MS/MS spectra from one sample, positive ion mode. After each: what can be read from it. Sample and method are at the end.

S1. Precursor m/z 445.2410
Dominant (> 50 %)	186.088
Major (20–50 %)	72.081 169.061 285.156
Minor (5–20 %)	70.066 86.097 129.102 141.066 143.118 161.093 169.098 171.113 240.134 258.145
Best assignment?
C18H33N6O7+; most likely C18H32N6O7 as [M+H]+. No structure assigned. Likely class: Carboxylic acids and derivatives. Confidence 0.95. Retention 0.5 min.
Peak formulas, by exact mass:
  285.156 C12H21N4O4+
  258.145 C11H20N3O4+
  240.134 C11H18N3O3+
  186.088 C7H12N3O3+
  171.113 C8H15N2O2+
  169.098 C8H13N2O2+
  169.061 C7H9N2O3+
  161.093 C6H13N2O3+
  143.118 C7H15N2O+
  141.066 C6H9N2O2+
  129.102 C6H13N2O+
  86.097 C5H12N+
  72.081 C4H10N+
  70.066 C4H8N+
Structure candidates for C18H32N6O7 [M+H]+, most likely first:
  CC(N)C(=O)NC(CC(N)=O)C(=O)NC(C(=O)NC(C)C(=O)NC(C)C(=O)O)C(C)C (in silico): 0.15
  none of these: 0.85

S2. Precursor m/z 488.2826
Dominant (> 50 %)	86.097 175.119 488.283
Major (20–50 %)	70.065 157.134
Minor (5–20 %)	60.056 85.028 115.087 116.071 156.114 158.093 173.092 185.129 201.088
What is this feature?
C20H38N7O7+; most likely C20H37N7O7 as [M+H]+. No structure assigned. Confidence 0.95. Retention 0.4 min.
Peak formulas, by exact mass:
  488.283 precursor
  185.129 C9H17N2O2+
  175.119 C6H15N4O2+
  173.092 C7H13N2O3+
  158.093 C6H12N3O2+
  157.134 C8H17N2O+
  156.114 C7H14N3O+
  116.071 C5H10NO2+
  115.087 C5H11N2O+
  86.097 C5H12N+
  85.028 C4H5O2+
  70.065 C4H8N+

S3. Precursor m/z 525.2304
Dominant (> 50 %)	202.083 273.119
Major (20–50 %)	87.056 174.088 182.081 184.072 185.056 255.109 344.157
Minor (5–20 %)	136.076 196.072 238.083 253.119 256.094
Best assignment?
C22H33N6O9+; most likely C22H32N6O9 as [M+H]+. No structure assigned. Likely class: Polypeptides. Confidence 0.96. Retention 0.6 min.
Peak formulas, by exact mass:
  344.157 C13H22N5O6+
  256.094 C10H14N3O5+
  253.119 C12H17N2O4+
  238.083 C10H12N3O4+
  202.083 C7H12N3O4+
  196.072 C8H10N3O3+
  185.056 C7H9N2O4+
  184.072 C7H10N3O3+
  182.081 C9H12NO3+
  174.088 C6H12N3O3+
  136.076 C8H10NO+
  87.056 C3H7N2O+
Structure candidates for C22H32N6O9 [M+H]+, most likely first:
  CC(NC(=O)C(C)NC(=O)C(CO)NC(=O)C(N)CC(N)=O)C(=O)NC(Cc1ccc(O)cc1)C(=O)O (in silico): 0.21
  none of these: 0.79

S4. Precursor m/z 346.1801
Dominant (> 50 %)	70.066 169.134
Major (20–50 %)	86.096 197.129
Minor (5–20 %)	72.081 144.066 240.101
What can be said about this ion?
C15H28N3O4S+; most likely C15H27N3O4S as [M+H]+. No structure assigned. Likely class: Carboxylic acids and derivatives. Confidence 0.96. Retention 1.1 min.
Peak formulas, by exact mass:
  240.101 C7H18N3O4S+
  197.129 C10H17N2O2+
  169.134 C9H17N2O+
  144.066 C6H10NO3+
  86.096 C5H12N+
  72.081 C4H10N+
  70.066 C4H8N+
Structure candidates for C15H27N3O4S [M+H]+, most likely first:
  Pro-Val-Met, CSCCC(NC(=O)C(NC(=O)C1CCCN1)C(C)C)C(=O)O: 0.41
  none of these: 0.59

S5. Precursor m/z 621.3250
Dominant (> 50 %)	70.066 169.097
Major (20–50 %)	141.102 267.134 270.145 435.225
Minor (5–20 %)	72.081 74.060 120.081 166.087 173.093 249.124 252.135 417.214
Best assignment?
C29H45N6O9+; most likely C29H44N6O9 as [M+H]+. No structure assigned. Likely class: Polypeptides. Confidence 0.94. Retention 2.7 min.
Peak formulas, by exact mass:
  435.225 C21H31N4O6+
  417.214 C21H29N4O5+
  270.145 C12H20N3O4+
  267.134 C13H19N2O4+
  252.135 C12H18N3O3+
  249.124 C13H17N2O3+
  173.093 C7H13N2O3+
  169.097 C8H13N2O2+
  166.087 C9H12NO2+
  141.102 C7H13N2O+
  120.081 C8H10N+
  74.060 C3H8NO+
  72.081 C4H10N+
  70.066 C4H8N+
Structure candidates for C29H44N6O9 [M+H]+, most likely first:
  CC(NC(=O)C1CCCN1C(=O)C(CO)NC(=O)C(N)C(C)C)C(=O)NC(C(=O)NC(Cc1ccccc1)C(=O)O)C(C)O (in silico): 0.12
  none of these: 0.88

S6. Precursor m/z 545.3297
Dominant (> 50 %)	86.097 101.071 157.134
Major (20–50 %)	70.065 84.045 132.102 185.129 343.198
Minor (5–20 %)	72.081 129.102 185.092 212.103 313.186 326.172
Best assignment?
C24H45N6O8+; most likely C24H44N6O8 as [M+H]+. No structure assigned. Confidence 0.98. Retention 2.6 min.
Peak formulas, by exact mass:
  343.198 C15H27N4O5+
  326.172 C15H24N3O5+
  313.186 C13H29O8+
  212.103 C9H14N3O3+
  185.129 C9H17N2O2+
  185.092 C8H13N2O3+
  157.134 C8H17N2O+
  132.102 C6H14NO2+
  129.102 C6H13N2O+
  101.071 C4H9N2O+
  86.097 C5H12N+
  84.045 C4H6NO+
  72.081 C4H10N+
  70.065 C4H8N+

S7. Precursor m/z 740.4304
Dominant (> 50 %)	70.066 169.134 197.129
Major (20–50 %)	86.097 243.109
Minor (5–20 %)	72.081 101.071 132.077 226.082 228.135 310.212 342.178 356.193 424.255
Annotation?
C33H58N9O10+; most likely C33H57N9O10 as [M+H]+. No structure assigned. Likely class: Polypeptides. Confidence 0.95. Retention 2.6 min.
Peak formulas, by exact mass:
  342.178 C14H24N5O5+
  310.212 C14H26N6O2+•
  243.109 C9H15N4O4+
  228.135 C10H18N3O3+
  226.082 C9H12N3O4+
  197.129 C10H17N2O2+
  169.134 C9H17N2O+
  132.077 C4H10N3O2+
  101.071 C4H9N2O+
  86.097 C5H12N+
  72.081 C4H10N+
  70.066 C4H8N+

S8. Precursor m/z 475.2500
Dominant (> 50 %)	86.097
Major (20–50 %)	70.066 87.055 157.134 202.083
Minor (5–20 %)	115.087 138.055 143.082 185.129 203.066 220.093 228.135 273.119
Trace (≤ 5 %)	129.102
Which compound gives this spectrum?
C19H35N6O8+; most likely C19H34N6O8 as [M+H]+. No structure assigned. Confidence 0.97. Retention 0.5 min.
Peak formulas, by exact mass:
  228.135 C10H18N3O3+
  220.093 C7H14N3O5+
  203.066 C7H11N2O5+
  202.083 C7H12N3O4+
  185.129 C9H17N2O2+
  157.134 C8H17N2O+
  143.082 C6H11N2O2+
  138.055 C7H8NO2+
  129.102 C6H13N2O+
  115.087 C5H11N2O+
  87.055 C3H7N2O+
  86.097 C5H12N+
  70.066 C4H8N+

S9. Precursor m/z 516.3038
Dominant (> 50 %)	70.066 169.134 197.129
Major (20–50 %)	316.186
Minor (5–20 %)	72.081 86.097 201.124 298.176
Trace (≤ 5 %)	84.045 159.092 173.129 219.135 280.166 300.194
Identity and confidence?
C23H42N5O8+; most likely C23H41N5O8 as [M+H]+. No structure assigned. Likely class: Polypeptides. Confidence 0.99. Retention 2.2 min.
Peak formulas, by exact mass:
  316.186 C14H26N3O5+
  298.176 C14H24N3O4+
  201.124 C9H17N2O3+
  197.129 C10H17N2O2+
  169.134 C9H17N2O+
  86.097 C5H12N+
  72.081 C4H10N+
  70.066 C4H8N+

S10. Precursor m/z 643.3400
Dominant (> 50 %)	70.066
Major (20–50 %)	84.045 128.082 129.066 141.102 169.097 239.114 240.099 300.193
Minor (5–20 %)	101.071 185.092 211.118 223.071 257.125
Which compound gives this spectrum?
C27H47N8O10+; most likely C27H46N8O10 as [M+H]+. No structure assigned. Likely class: Polypeptides. Confidence 0.97. Retention 2.2 min.
Peak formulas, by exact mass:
  257.125 C10H17N4O4+
  239.114 C10H15N4O3+
  223.071 C10H11N2O4+
  185.092 C8H13N2O3+
  169.097 C8H13N2O2+
  141.102 C7H13N2O+
  129.066 C5H9N2O2+
  128.082 C5H10N3O+
  101.071 C4H9N2O+
  84.045 C4H6NO+
  70.066 C4H8N+

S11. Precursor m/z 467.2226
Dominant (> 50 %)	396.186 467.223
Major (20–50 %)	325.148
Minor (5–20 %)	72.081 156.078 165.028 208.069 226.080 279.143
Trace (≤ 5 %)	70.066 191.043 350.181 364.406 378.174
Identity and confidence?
C18H32N6NaO7+; most likely C18H32N6O7 as [M+Na]+. No structure assigned. Likely class: Carboxylic acids and derivatives. This ion alone may not settle the call. Confidence 0.91. Retention 0.4 min.
Peak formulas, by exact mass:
  467.223 precursor
  396.186 C15H27N5NaO6+
  350.181 C14H25N5NaO4+
  279.143 C11H20N4NaO3+
  226.080 C7H13N3NaO4+
  208.069 C7H11N3NaO3+
  191.043 C7H8N2NaO3+
  165.028 C5H6N2NaO3+
  72.081 C4H10N+
  70.066 C4H8N+

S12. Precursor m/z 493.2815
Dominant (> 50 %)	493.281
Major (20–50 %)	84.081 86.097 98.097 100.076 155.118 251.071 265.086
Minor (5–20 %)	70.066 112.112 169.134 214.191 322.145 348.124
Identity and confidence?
C28H37N4O4+; most likely C28H36N4O4 as [M+H]+. No structure assigned. Confidence 0.95. Retention 2.4 min.
Peak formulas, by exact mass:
  493.281 precursor
  348.124 C21H18NO4+
  322.145 C20H20NO3+
  265.086 C17H13O3+
  251.071 C16H11O3+
  214.191 C11H24N3O+
  169.134 C9H17N2O+
  155.118 C8H15N2O+
  112.112 C7H14N+
  100.076 C5H10NO+
  98.097 C6H12N+
  86.097 C5H12N+
  84.081 C5H10N+
  70.066 C4H8N+
Structure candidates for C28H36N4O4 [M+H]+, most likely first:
  O=C1C2c3cc(ccc3OC2c2ccc(O)cc2)C2CC(O)=NCCCN1CCCCNCCCN2: 0.28
  O=C1CC2NCCCNCCCCN(CCCN1)C(=O)C=Cc1ccc(O)c(c1)Oc1ccc2cc1: 0.17
  O=C1CC2NCCCCNCCCN(CCCN1)C(=O)C1c3cc2ccc3OC1c1ccc(O)cc1: 0.05
  O=C1CC2NCCCNCCCCN(CCCN1)C(=O)C1c3c(cccc32)OC1c1ccc(O)cc1: 0.04
  none of these: 0.46

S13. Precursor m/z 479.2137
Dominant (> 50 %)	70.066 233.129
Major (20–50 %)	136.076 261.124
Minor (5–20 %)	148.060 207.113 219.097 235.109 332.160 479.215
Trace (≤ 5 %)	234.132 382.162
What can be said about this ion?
C22H31N4O8+; most likely C22H30N4O8 as [M+H]+. No structure assigned. Likely class: Polypeptides. Confidence 0.99. Retention 0.5 min.
Peak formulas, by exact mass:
  479.215 precursor
  332.160 C17H22N3O4+
  261.124 C14H17N2O3+
  235.109 C12H15N2O3+
  233.129 C13H17N2O2+
  219.097 C8H15N2O5+
  207.113 C11H15N2O2+
  148.060 C5H10NO4+
  136.076 C8H10NO+
  70.066 C4H8N+
Structure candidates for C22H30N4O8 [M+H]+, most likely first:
  CC(NC(=O)C(Cc1ccc(O)cc1)NC(=O)C1CCCN1)C(=O)NC(CCC(=O)O)C(=O)O (in silico): 0.21
  none of these: 0.79

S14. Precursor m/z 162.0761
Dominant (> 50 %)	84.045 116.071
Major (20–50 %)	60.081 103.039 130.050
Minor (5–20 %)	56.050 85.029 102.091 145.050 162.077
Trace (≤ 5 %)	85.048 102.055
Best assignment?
C6H11NO4, [M+H]+: Glutamic acid gamma methyl ester or an isomer (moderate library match). COC(=O)CCC(N)C(=O)O. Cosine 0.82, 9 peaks. Retention 0.3 min.
Peak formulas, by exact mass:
  162.077 precursor
  145.050 C6H9O4+
  130.050 C5H8NO3+
  116.071 C5H10NO2+
  103.039 C4H7O3+
  102.055 C4H8NO2+
  85.029 C4H5O2+
  84.045 C4H6NO+
  56.050 C3H6N+

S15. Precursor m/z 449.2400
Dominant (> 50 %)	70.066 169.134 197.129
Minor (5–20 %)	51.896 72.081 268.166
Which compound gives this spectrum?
C22H33N4O6+; most likely C22H32N4O6 as [M+H]+. No structure assigned. Likely class: Polypeptides. Confidence 0.99. Retention 1.9 min.
Peak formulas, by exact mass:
  268.166 C13H22N3O3+
  197.129 C10H17N2O2+
  169.134 C9H17N2O+
  72.081 C4H10N+
  70.066 C4H8N+
Structure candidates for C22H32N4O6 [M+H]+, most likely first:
  CC(NC(=O)C(NC(=O)C1CCCN1)C(C)C)C(=O)NC(Cc1ccc(O)cc1)C(=O)O (in silico): 0.22
  none of these: 0.78

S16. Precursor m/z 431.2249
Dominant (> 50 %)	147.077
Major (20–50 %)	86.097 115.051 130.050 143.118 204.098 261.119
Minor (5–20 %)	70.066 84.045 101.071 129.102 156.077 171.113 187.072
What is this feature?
C17H31N6O7+; most likely C17H30N6O7 as [M+H]+. No structure assigned. Likely class: Polypeptides. Confidence 0.99. Retention 0.5 min.
Peak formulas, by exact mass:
  261.119 C9H17N4O5+
  204.098 C7H14N3O4+
  187.072 C7H11N2O4+
  171.113 C8H15N2O2+
  156.077 C6H10N3O2+
  147.077 C5H11N2O3+
  143.118 C7H15N2O+
  130.050 C5H8NO3+
  129.102 C6H13N2O+
  115.051 C4H7N2O2+
  101.071 C4H9N2O+
  86.097 C5H12N+
  84.045 C4H6NO+
  70.066 C4H8N+
Structure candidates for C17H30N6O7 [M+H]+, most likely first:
  CC(C)CC(NC(=O)CN)C(=O)NCC(=O)NCC(=O)NC(CCC(N)=O)C(=O)O (in silico): 0.10
  none of these: 0.90

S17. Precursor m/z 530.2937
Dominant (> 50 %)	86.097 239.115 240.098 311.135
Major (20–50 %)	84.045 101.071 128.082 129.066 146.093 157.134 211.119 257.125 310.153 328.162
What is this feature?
C22H40N7O8+; most likely C22H39N7O8 as [M+H]+. No structure assigned. Likely class: Polypeptides. Confidence 0.97. Retention 0.7 min.
Peak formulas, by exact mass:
  328.162 C13H22N5O5+
  311.135 C13H19N4O5+
  310.153 C15H22N2O5+•
  257.125 C10H17N4O4+
  240.098 C10H14N3O4+
  239.115 C10H15N4O3+
  211.119 C9H15N4O2+
  157.134 C8H17N2O+
  146.093 C5H12N3O2+
  129.066 C5H9N2O2+
  128.082 C5H10N3O+
  101.071 C4H9N2O+
  86.097 C5H12N+
  84.045 C4H6NO+

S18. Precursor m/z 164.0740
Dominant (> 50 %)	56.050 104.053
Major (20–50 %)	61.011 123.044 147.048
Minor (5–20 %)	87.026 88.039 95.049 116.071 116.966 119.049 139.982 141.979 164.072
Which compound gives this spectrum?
Tentative: Methionine methyl ester (C6H13NO2S, [M+H]+), COC(=O)C(N)CCSC, or a close isomer. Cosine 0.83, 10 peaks. Retention 0.5 min.
Peak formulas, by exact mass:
  147.048 C6H11O2S+
  116.071 C5H10NO2+
  104.053 C4H10NS+
  88.039 C3H6NO2+
  87.026 C4H7S+
  61.011 C2H5S+
  56.050 C3H6N+

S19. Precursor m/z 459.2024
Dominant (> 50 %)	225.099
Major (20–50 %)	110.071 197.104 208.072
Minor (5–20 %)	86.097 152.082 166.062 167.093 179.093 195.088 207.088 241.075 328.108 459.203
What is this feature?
C18H31N6O6S+; most likely C18H30N6O6S as [M+H]+. No structure assigned. Confidence 0.96. Retention 2.2 min.
Peak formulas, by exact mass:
  459.203 precursor
  328.108 C12H18N5O4S+
  241.075 C8H17O6S+
  225.099 C9H13N4O3+
  208.072 C9H10N3O3+
  207.088 C9H11N4O2+
  197.104 C8H13N4O2+
  195.088 C8H11N4O2+
  179.093 C8H11N4O+
  167.093 C7H11N4O+
  166.062 C7H8N3O2+
  152.082 C7H10N3O+
  110.071 C5H8N3+
  86.097 C5H12N+
Structure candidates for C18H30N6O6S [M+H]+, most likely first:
  CCC(C)C(NC(=O)C(CS)NC(=O)C(Cc1cnc[nH]1)NC(=O)C(N)CO)C(=O)O (in silico): 0.08
  CC(C)CC(NC(=O)C(CS)NC(=O)C(Cc1cnc[nH]1)NC(=O)C(N)CO)C(=O)O (in silico): 0.07
  none of these: 0.85

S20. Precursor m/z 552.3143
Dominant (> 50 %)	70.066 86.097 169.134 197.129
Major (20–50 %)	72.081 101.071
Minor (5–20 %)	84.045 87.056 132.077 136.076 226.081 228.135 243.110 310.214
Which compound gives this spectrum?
Ion formula C25H42N7O7+; adduct and structure open. Confidence 0.96. Retention 2.6 min.
Peak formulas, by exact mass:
  310.214 C16H28N3O3+
  243.110 C9H15N4O4+
  228.135 C10H18N3O3+
  197.129 C10H17N2O2+
  169.134 C9H17N2O+
  136.076 C8H10NO+
  132.077 C4H10N3O2+
  101.071 C4H9N2O+
  87.056 C3H7N2O+
  86.097 C5H12N+
  84.045 C4H6NO+
  72.081 C4H10N+
  70.066 C4H8N+

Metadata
Species: Mus musculus
Mass spectrometer: Q Exactive
Study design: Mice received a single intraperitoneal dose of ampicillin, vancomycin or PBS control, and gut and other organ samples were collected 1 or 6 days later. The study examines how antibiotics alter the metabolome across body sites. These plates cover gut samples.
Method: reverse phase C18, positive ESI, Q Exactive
Extract: methanol-water (1:1)
Title: ABX 3D Mouse Plates 1-16
